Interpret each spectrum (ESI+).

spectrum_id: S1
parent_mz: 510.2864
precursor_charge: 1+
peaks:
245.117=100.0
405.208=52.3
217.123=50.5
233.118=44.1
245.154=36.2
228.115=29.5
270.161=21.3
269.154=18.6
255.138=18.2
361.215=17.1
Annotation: Not annotated. RT = 6.1 min

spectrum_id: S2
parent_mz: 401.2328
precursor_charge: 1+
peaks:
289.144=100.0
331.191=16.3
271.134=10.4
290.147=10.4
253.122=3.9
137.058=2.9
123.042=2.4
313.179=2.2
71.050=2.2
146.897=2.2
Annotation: No annotation. RT = 6.1 min

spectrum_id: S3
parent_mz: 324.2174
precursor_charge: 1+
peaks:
149.024=100.0 <C8H5O3+ (loss of C10H25NO)>
97.065=27.5 <C6H9O+>
95.086=20.8 <C7H11+>
113.060=17.4 <C6H9O2+>
99.044=15.6 <C5H7O2+>
101.060=14.4 <C5H9O2+>
131.070=11.4 <C6H11O3+ (loss of C12H19NO)>
109.065=10.6 <C7H9O+>
109.101=8.7 <C8H13+>
93.070=8.6 <C7H9+>
Annotation: Ion formula C18H30NO4+; adduct and structure open. Likely class: Benzene and substituted derivatives. (p = 1.00). RT = 6.2 min

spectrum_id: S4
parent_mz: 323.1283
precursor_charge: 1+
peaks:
323.128=100.0 <precursor>
295.133=37.9 <C19H19O3+ (loss of CO)>
281.118=32.6 <C18H17O3+ (loss of C2H2O)>
278.130=8.8 <C19H18O2+•>
97.065=7.9 <C6H9O+>
267.137=6.8 <C18H19O2+ (loss of C2O2)>
101.060=6.0 <C5H9O2+>
57.034=5.7 <C3H5O+>
107.967=5.2
225.091=5.0 <C15H13O2+ (loss of C5H6O2)>
Annotation: Ion formula C20H19O4+; adduct and structure open. (p = 1.00). RT = 6.2 min

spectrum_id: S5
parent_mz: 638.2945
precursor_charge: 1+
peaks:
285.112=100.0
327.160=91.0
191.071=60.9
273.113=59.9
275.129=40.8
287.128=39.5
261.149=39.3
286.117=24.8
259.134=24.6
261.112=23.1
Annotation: Not annotated. RT = 6.3 min

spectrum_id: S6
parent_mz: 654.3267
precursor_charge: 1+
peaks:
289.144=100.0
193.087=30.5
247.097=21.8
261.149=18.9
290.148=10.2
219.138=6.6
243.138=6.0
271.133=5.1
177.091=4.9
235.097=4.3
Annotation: Not annotated. RT = 6.3 min

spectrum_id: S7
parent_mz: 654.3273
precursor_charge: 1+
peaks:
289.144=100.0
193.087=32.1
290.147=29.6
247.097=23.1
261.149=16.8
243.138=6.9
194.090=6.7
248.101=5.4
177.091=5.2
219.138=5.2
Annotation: No annotation. RT = 6.3 min

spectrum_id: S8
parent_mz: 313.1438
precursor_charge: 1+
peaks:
313.144=100.0 <precursor>
285.149=21.6 <C18H21O3+ (loss of CO)>
286.152=6.3
298.120=5.0 <C18H18O4+•>
149.060=3.9 <C9H9O2+ (loss of C10H12O2)>
270.125=3.5 <C17H18O3+•>
299.125=1.4
135.081=1.3 <C9H11O+ (loss of C10H10O3)>
267.138=1.0 <C18H19O2+ (loss of CH2O2)>
257.118=1.0 <C16H17O3+ (loss of C3H4O)>
Annotation: Ion formula C19H21O4+; adduct and structure open. (p = 0.97). RT = 6.3 min

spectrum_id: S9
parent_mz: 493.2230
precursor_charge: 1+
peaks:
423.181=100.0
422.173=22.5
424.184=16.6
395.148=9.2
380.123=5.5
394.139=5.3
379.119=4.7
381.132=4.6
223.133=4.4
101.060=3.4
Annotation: No confident match or formula. RT = 6.4 min

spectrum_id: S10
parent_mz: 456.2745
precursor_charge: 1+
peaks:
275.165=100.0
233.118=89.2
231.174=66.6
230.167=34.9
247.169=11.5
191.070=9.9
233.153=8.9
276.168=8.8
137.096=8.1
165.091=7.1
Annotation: Not annotated. RT = 6.4 min

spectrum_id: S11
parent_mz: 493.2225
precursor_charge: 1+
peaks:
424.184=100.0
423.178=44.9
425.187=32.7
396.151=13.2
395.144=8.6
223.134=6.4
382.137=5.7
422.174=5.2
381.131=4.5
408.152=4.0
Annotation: Unassigned. RT = 6.5 min

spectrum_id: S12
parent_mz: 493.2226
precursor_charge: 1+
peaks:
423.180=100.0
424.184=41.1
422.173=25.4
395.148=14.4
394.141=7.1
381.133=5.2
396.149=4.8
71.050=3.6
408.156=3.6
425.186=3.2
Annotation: Unknown. RT = 6.5 min

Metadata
Sample origin: Homo sapiens
Mass spectrometer: Q Exactive
Study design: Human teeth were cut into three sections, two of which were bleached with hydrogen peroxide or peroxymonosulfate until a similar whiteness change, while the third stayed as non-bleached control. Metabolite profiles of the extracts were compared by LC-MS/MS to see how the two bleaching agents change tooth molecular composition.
Run details: treatment: peroxymonosulfate bleaching; material: tooth crown (enamel and dentin); method: C18 LC-MS/MS positive mode DDA, Q Exactive
Dataset: phase 3 300 human teeth samples
MassIVE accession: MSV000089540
